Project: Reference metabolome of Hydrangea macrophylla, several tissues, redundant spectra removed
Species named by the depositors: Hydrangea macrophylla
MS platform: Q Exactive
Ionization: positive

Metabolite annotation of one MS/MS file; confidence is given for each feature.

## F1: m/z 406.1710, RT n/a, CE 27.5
- LARGE (25-100%): 85.029 [C4H5O2+] 106.066 [C7H8N+] 191.070 [C11H11O3+] 226.107 [C11H16NO4+] 244.118 [C11H18NO5+]
- SMALL (0-25%): 69.034 [C4H5O+] 79.055 [C6H7+] 80.050 [C5H6N+] 81.034 [C5H5O+] 93.070 [C7H9+] 94.066 [C6H8N+] 97.029 [C5H5O2+] 103.055 [C8H7+] 107.050 [C7H7O+] 121.065 [C8H9O+] 124.076 [C7H10NO+] 131.049 [C9H7O+] 148.076 [C9H10NO+] 149.060 [C9H9O2+] 159.044 [C10H7O2+] 165.055 [C9H9O3+] 176.071 [C10H10NO2+] 177.055 [C10H9O3+] 194.081 [C10H12NO3+] 195.066 [C10H11O4+] 208.097 [C11H14NO3+] 209.081 [C11H13O4+] 406.171 [C17H28NO10+ precursor]
ID: Composition C17H28NO10+; not identified further. Estimated probability 1.00.

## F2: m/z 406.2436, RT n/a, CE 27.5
- LARGE (25-100%): 151.112 [C10H15O+] 167.143 [C11H19O+] 209.154 [C13H21O2+]
- SMALL (0-25%): 55.055 [C4H7+] 69.034 [C4H5O+] 81.070 [C6H9+] 83.050 [C5H7O+] 83.086 [C6H11+] 85.029 [C4H5O2+] 93.070 [C7H9+] 95.086 [C7H11+] 97.065 [C6H9O+] 107.086 [C8H11+] 109.101 [C8H13+] 111.081 [C7H11O+] 121.101 [C9H13+] 123.117 [C9H15+] 125.096 [C8H13O+] 133.101 [C10H13+] 135.080 [C9H11O+] 149.132 [C11H17+] 167.070 [C9H11O3+] 173.132 191.144 [C13H19O+] 346.111 374.105 389.132 406.239
ID: Likely formula C19H32O8 ([M+NH4]+, ion C19H36NO8+). Estimated probability 0.98.

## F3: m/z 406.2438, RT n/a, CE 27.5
- LARGE (25-100%): 81.071 [C6H9+] 107.086 [C8H11+] 121.102 [C9H13+] 179.143 [C12H19O+] 191.143 [C13H19O+] 209.154 [C13H21O2+] 244.097
- SMALL (0-25%): 67.055 [C5H7+] 69.034 [C4H5O+] 69.071 [C5H9+] 71.050 [C4H7O+] 79.055 [C6H7+] 85.029 [C4H5O2+] 91.055 [C7H7+] 93.070 [C7H9+] 95.050 [C6H7O+] 95.086 [C7H11+] 97.065 [C6H9O+] 105.070 [C8H9+] 109.102 [C8H13+] 119.086 [C9H11+] 123.081 [C8H11O+] 133.101 [C10H13+] 135.117 [C10H15+] 137.097 [C9H13O+] 149.133 [C11H17+] 161.132 [C12H17+] 163.148 [C12H19+]
ID: Likely formula C19H32O8 ([M+NH4]+, ion C19H36NO8+). Estimated probability 0.98.

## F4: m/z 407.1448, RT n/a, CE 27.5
- LARGE (25-100%): 269.092 [C15H13N2O3+] 297.087 [C16H13N2O4+] 315.097 [C16H15N2O5+] 339.098 [C18H15N2O5+] 389.134 [C19H21N2O7+]
- SMALL (0-25%): 85.029 [C4H5O2+] 98.976 139.039 [C7H7O3+] 165.055 [C9H9O3+] 178.049 [C9H8NO3+] 188.034 [C10H6NO3+] 196.060 [C9H10NO4+] 227.082 [C13H11N2O2+] 237.102 [C15H13N2O+] 241.097 246.065 [C12H10N2O4+•] 251.082 255.075 [C11H13NO6+•] 265.098 [C16H13N2O2+] 273.086 279.077 [C16H11N2O3+] 293.092 [C17H13N2O3+] 311.103 [C17H15N2O4+] 321.086 333.108 [C16H17N2O6+] 343.129 [C18H19N2O5+] 357.108 [C18H17N2O6+] 371.124
ID: Likely formula C19H22N2O8 ([M+H]+, ion C19H23N2O8+). Estimated probability 0.91.

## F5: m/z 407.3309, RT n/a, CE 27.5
- LARGE (25-100%): 81.071 [C6H9+] 95.086 [C7H11+] 119.086 [C9H11+] 145.101 [C11H13+] 389.321 [C29H41+] 407.331 [C29H43O+ precursor]
- SMALL (0-25%): 67.055 [C5H7+] 69.071 [C5H9+] 79.055 [C6H7+] 91.055 [C7H7+] 93.070 [C7H9+] 105.070 [C8H9+] 107.086 [C8H11+] 109.102 [C8H13+] 121.101 [C9H13+] 131.086 [C10H11+] 133.101 [C10H13+] 143.086 [C11H11+] 147.117 [C11H15+] 157.101 [C12H13+] 159.117 [C12H15+] 169.101 [C13H13+] 171.117 [C13H15+] 173.133 [C13H17+] 183.117 [C14H15+] 185.132 [C14H17+] 187.148 [C14H19+] 251.180 [C19H23+]
ID: Composition C29H43O+; not identified further. Estimated probability 0.99.

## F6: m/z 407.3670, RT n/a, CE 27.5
- LARGE (25-100%): 81.071 [C6H9+] 95.086 [C7H11+] 107.086 [C8H11+] 109.102 [C8H13+] 407.367 [C30H47+ precursor]
- SMALL (0-25%): 67.055 [C5H7+] 69.071 [C5H9+] 93.070 [C7H9+] 105.070 [C8H9+] 119.086 [C9H11+] 121.101 [C9H13+] 123.117 [C9H15+] 131.086 [C10H11+] 133.101 [C10H13+] 135.117 [C10H15+] 137.133 [C10H17+] 145.101 [C11H13+] 147.117 [C11H15+] 149.133 [C11H17+] 159.117 [C12H15+] 161.132 [C12H17+] 187.148 [C14H19+] 189.164 [C14H21+] 191.179 [C14H23+] 201.164 [C15H21+] 203.179 [C15H23+] 215.180 [C16H23+] 269.226 [C20H29+]
ID: Composition C30H47+; not identified further. Estimated probability 0.97.

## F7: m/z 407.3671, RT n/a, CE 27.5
- LARGE (25-100%): 81.071 [C6H9+] 95.086 [C7H11+] 107.086 [C8H11+] 109.102 [C8H13+] 119.086 [C9H11+] 121.101 [C9H13+] 407.367 [C30H47+ precursor]
- SMALL (0-25%): 67.055 [C5H7+] 69.071 [C5H9+] 93.070 [C7H9+] 105.070 [C8H9+] 123.117 [C9H15+] 133.102 [C10H13+] 135.117 [C10H15+] 137.132 [C10H17+] 145.101 [C11H13+] 147.117 [C11H15+] 149.133 [C11H17+] 159.117 [C12H15+] 161.133 [C12H17+] 163.148 [C12H19+] 173.132 [C13H17+] 189.164 [C14H21+] 191.180 [C14H23+] 201.164 [C15H21+] 203.180 [C15H23+] 215.179 [C16H23+] 257.226 [C19H29+]
ID: Composition C30H47+; not identified further. Estimated probability 0.97.

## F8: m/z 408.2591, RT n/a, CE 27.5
- LARGE (25-100%): 56.966 67.055 [C5H7+] 69.034 [C4H5O+] 79.055 [C6H7+] 81.071 [C6H9+] 85.029 [C4H5O2+] 93.070 [C7H9+] 95.086 [C7H11+] 97.065 [C6H9O+] 105.070 [C8H9+] 109.101 [C8H13+] 119.086 [C9H11+] 122.097 123.081 [C8H11O+] 128.107 133.101 [C10H13+] 135.117 [C10H15+] 140.107 167.070 [C9H11O3+] 175.148 [C13H19+] 193.159 [C13H21O+] 211.133 [C12H19O3+] 211.169 [C13H23O2+] 237.028 346.165
- SMALL (0-25%): 81.034 [C5H5O+] 91.055 [C7H7+] 107.086 [C8H11+]
ID: Composition C19H38NO8+; not identified further. Estimated probability 0.98.

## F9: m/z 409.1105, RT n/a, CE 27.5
- LARGE (25-100%): 409.111 [C17H22NaO10+ precursor]
- SMALL (0-25%): 70.066 82.011 83.049 84.045 91.055 [C7H7+] 120.096 185.042 [C6H10NaO5+] 246.050 [C11H11NaO5+•] 247.058 [C11H12NaO5+] 271.242
ID: Likely formula C17H22O10 ([M+Na]+, ion C17H22NaO10+). Estimated probability 0.98.
Structure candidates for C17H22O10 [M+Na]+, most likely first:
  Sinapic acid O-glucoside, COc1cc(C=CC(=O)O)cc(OC)c1OC1OC(CO)C(O)C(O)C1O (48%)
  Sinapoylhexoside, COc1cc(C=CC(=O)OC2OC(CO)C(O)C(O)C2O)cc(OC)c1O (3%)
  other (49%)

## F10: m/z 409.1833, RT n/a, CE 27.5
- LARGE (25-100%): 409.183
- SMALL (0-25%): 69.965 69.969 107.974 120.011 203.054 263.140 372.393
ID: No confident match or formula.

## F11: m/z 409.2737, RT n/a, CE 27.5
- LARGE (25-100%): 81.071 [C6H9+] 91.055 [C7H7+] 93.070 [C7H9+] 95.050 [C6H7O+] 95.086 [C7H11+] 105.070 [C8H9+] 107.086 [C8H11+] 119.086 [C9H11+] 131.086 [C10H11+] 133.101 [C10H13+] 145.101 [C11H13+] 147.117 [C11H15+] 157.101 [C12H13+] 165.091 [C10H13O2+] 175.112 [C12H15O+] 221.154 [C14H21O2+] 409.273 [C27H37O3+ precursor]
- SMALL (0-25%): 55.055 [C4H7+] 67.055 [C5H7+] 79.055 [C6H7+] 117.070 [C9H9+] 121.065 [C8H9O+] 123.081 [C8H11O+] 135.081 [C9H11O+] 143.086 [C11H11+] 151.075 [C9H11O2+] 159.117 [C12H15+] 234.161 [C15H22O2+•]
ID: Composition C27H37O3+; not identified further. Estimated probability 0.99.

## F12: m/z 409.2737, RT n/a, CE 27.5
- LARGE (25-100%): 81.071 [C6H9+] 91.055 [C7H7+] 93.070 [C7H9+] 95.050 [C6H7O+] 95.086 [C7H11+] 105.070 [C8H9+] 119.086 [C9H11+] 145.101 [C11H13+] 147.117 [C11H15+] 165.091 [C10H13O2+] 175.112 [C12H15O+] 221.154 [C14H21O2+] 409.273 [C27H37O3+ precursor]
- SMALL (0-25%): 55.055 [C4H7+] 67.055 [C5H7+] 79.055 [C6H7+] 107.086 [C8H11+] 109.102 [C8H13+] 121.065 [C8H9O+] 121.101 [C9H13+] 123.081 [C8H11O+] 131.086 [C10H11+] 133.101 [C10H13+] 147.080 [C10H11O+] 151.075 [C9H11O2+] 157.101 [C12H13+] 203.143 [C14H19O+] 234.161 [C15H22O2+•]
ID: Composition C27H37O3+; not identified further. Estimated probability 0.99.

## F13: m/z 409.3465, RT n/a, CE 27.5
- LARGE (25-100%): 67.055 [C5H7+] 79.055 [C6H7+] 81.071 [C6H9+] 91.055 [C7H7+] 93.070 [C7H9+] 95.050 [C6H7O+] 95.086 [C7H11+] 105.070 [C8H9+] 107.086 [C8H11+] 109.102 [C8H13+] 119.086 [C9H11+] 121.102 [C9H13+] 133.101 [C10H13+] 135.117 [C10H15+] 145.101 [C11H13+] 147.117 [C11H15+] 149.133 [C11H17+] 163.148 [C12H19+] 189.164 [C14H21+] 203.180 [C15H23+] 205.159 [C14H21O+] 221.153 391.337 [C29H43+] 409.346 [C29H45O+ precursor]
- SMALL (0-25%): 69.071 [C5H9+] 159.117 [C12H15+] 177.164 [C13H21+] 187.148 [C14H19+]
ID: Composition C29H45O+; not identified further. Estimated probability 0.99.

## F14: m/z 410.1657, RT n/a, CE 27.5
- LARGE (25-100%): 81.034 [C5H5O+]
- SMALL (0-25%): 53.039 [C4H5+] 57.034 [C3H5O+] 61.029 69.034 [C4H5O+] 73.029 [C3H5O2+] 85.029 [C4H5O2+] 95.050 97.029 [C5H5O2+] 115.039 [C5H7O3+] 127.039 133.050 145.049 213.076 [C10H13O5+] 213.112 [C11H17O4+]
ID: Likely formula C16H24O11 ([M+NH4]+, ion C16H28NO11+). Likely class: Organooxygen compounds. Estimated probability 0.98.
Structure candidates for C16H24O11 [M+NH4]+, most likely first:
  OCC1(O)COC(OCC2OC(OCc3ccco3)C(O)C(O)C2O)C1O (in silico) (6%)
  OC1COC(OCC2OC(OCc3ccco3)C(O)C(O)C2O)C(O)C1O (in silico) (3%)
  OC1COC(OCC2OC(OCc3ccoc3)C(O)C(O)C2O)C(O)C1O (in silico) (3%)
  other (88%)

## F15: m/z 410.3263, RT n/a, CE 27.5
- LARGE (25-100%): 82.066 [C5H8N+] 94.066 [C6H8N+] 126.092 [C7H12NO+] 138.091 [C8H12NO+]
- SMALL (0-25%): 55.055 [C4H7+] 56.050 69.071 79.055 [C6H7+] 80.050 81.071 [C6H9+] 83.086 [C6H11+] 85.029 [C4H5O2+] 91.055 [C7H7+] 93.070 [C7H9+] 95.050 [C6H7O+] 95.086 96.081 [C6H10N+] 98.097 [C6H12N+] 103.055 [C8H7+] 108.081 [C7H10N+] 109.065 120.081 [C8H10N+] 139.095 156.102 [C8H14NO2+] 216.006 380.315 392.317 410.326 [C24H44NO4+ precursor]
ID: Tentative composition C24H44NO4+. Estimated probability 0.76.

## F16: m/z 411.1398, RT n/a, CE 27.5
- LARGE (25-100%): 147.055 [C8H7N2O+] 185.071 [C11H9N2O+] 213.066 [C12H9N2O2+] 219.149 [C13H19N2O+] 375.119 [C18H19N2O7+]
- SMALL (0-25%): 57.034 69.034 [C4H5O+] 70.065 81.034 85.029 [C4H5O2+] 97.029 [C5H5O2+] 103.039 [C4H7O3+] 110.060 120.044 120.081 127.039 [C6H7O3+] 129.045 [C8H5N2+] 136.076 [C8H10NO+] 164.107 176.107 [C11H14NO+] 189.066 [C10H9N2O2+] 203.053 231.077 [C12H11N2O3+] 237.161 249.088 [C12H13N2O4+] 353.159 393.129 [C18H21N2O8+]
ID: Likely formula C18H22N2O9 ([M+H]+, ion C18H23N2O9+). Estimated probability 0.94.

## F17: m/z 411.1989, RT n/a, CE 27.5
- LARGE (25-100%): 203.053 [C6H12NaO6+] 381.188 [C18H30NaO7+] 411.199 [C19H32NaO8+ precursor]
- SMALL (0-25%): 55.055 67.055 69.034 79.055 81.034 81.071 85.029 86.097 91.055 93.070 [C7H9+] 95.086 105.070 107.086 [C8H11+] 109.065 119.086 [C9H11+] 121.101 [C9H13+] 133.101 [C10H13+] 161.132 [C12H17+] 179.143 [C12H19O+] 201.126 [C12H18NaO+] 249.074 249.149 382.194
ID: Likely formula C19H32O8 ([M+Na]+, ion C19H32NaO8+). Estimated probability 0.92.

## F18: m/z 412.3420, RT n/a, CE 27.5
- LARGE (25-100%): 122.097 [C8H12N+] 123.081 [C8H11O+] 128.107 [C7H14NO+] 140.107 [C8H14NO+]
- SMALL (0-25%): 55.055 [C4H7+] 56.050 67.055 [C5H7+] 69.034 [C4H5O+] 79.055 [C6H7+] 81.071 [C6H9+] 82.066 [C5H8N+] 91.055 [C7H7+] 93.070 [C7H9+] 94.066 [C6H8N+] 95.050 95.086 [C7H11+] 96.081 97.065 [C6H9O+] 105.070 [C8H9+] 107.073 110.097 [C7H12N+] 111.081 [C7H11O+] 141.091 [C8H13O2+] 158.118 [C8H16NO2+] 272.258 [C16H34NO2+] 382.331 394.331 [C24H44NO3+] 412.342 [C24H46NO4+ precursor]
ID: Composition C24H46NO4+; not identified further. Estimated probability 0.93.

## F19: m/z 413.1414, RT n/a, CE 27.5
- LARGE (25-100%): 136.062 [C5H6N5+ protonated adenine] 162.041 281.099
- SMALL (0-25%): 74.061 [C3H8NO+] 119.036 [C5H3N4+] 120.066 [C4H10NO3+] 413.140 [C15H21N6O8+ precursor]
ID: [M+H]+, C15H20N6O8, CC(O)C(NC(=O)Nc1ncnc2c1ncn2C1OC(CO)C(O)C1O)C(=O)O, N6-Threonylcarbamoyladenosine [level 2] A positional isomer or stereoisomer could give the same spectrum.

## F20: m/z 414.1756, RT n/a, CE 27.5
- LARGE (25-100%): 136.076 [C8H10NO+] 164.071 [C9H10NO2+] 182.081 [C9H12NO3+] 252.123 [C13H18NO4+]
- SMALL (0-25%): 69.034 70.066 84.081 [C5H10N+] 85.029 86.061 [C4H8NO+] 97.029 112.076 146.096 164.107 166.086 180.066 188.106 206.118 [C12H16NO2+] 234.113 [C13H16NO3+] 253.127 396.165 [C19H26NO8+] 414.179 [C19H28NO9+ precursor]
ID: Composition C19H28NO9+; not identified further. Estimated probability 0.99.

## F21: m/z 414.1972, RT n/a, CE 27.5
- LARGE (25-100%): 57.034 [C3H5O+] 69.034 [C4H5O+] 73.029 [C3H5O2+] 85.029 [C4H5O2+] 85.065 [C5H9O+] 97.029 [C5H5O2+] 115.039 [C5H7O3+] 127.039 [C6H7O3+] 145.049 [C6H9O4+]
- SMALL (0-25%): 55.019 [C3H3O+] 56.966 61.029 [C2H5O2+] 70.066 83.050 [C5H7O+] 87.044 [C4H7O2+] 91.040 [C3H7O3+] 98.976 109.029 [C6H5O2+] 116.986 133.050 [C5H9O4+] 134.996 137.060 [C8H9O2+] 146.997 163.060 [C6H11O5+] 219.018 229.108 237.028 295.102
ID: Likely formula C16H28O11 ([M+NH4]+, ion C16H32NO11+). Estimated probability 0.95.
Structure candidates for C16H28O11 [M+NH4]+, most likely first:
  CC(C)CC(=O)OC1OC(COC2OCC(O)C(O)C2O)C(O)C(O)C1O (in silico) (13%)
  CCC(C)C(=O)OC1OC(COC2OCC(O)C(O)C2O)C(O)C(O)C1O (6%)
  other (81%)

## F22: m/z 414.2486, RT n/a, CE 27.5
- LARGE (25-100%): 133.101 [C10H13+] 137.096 [C9H13O+] 191.143 [C13H19O+] 234.185 [C15H24NO+]
- SMALL (0-25%): 69.034 [C4H5O+] 69.071 [C5H9+] 70.066 [C4H8N+] 79.055 [C6H7+] 81.071 [C6H9+] 85.029 [C4H5O2+] 95.086 [C7H11+] 105.070 [C8H9+] 107.086 [C8H11+] 108.081 [C7H10N+] 109.065 [C7H9O+] 109.102 [C8H13+] 119.086 [C9H11+] 121.101 [C9H13+] 135.081 [C9H11O+] 147.117 [C11H15+] 149.133 [C11H17+] 164.144 [C11H18N+] 173.132 [C13H17+] 209.154 [C13H21O2+] 216.175 [C15H22N+] 252.195 396.238 [C21H34NO6+] 414.247 [C21H36NO7+ precursor]
ID: Likely formula C21H35NO7 ([M+H]+, ion C21H36NO7+). Estimated probability 0.77.
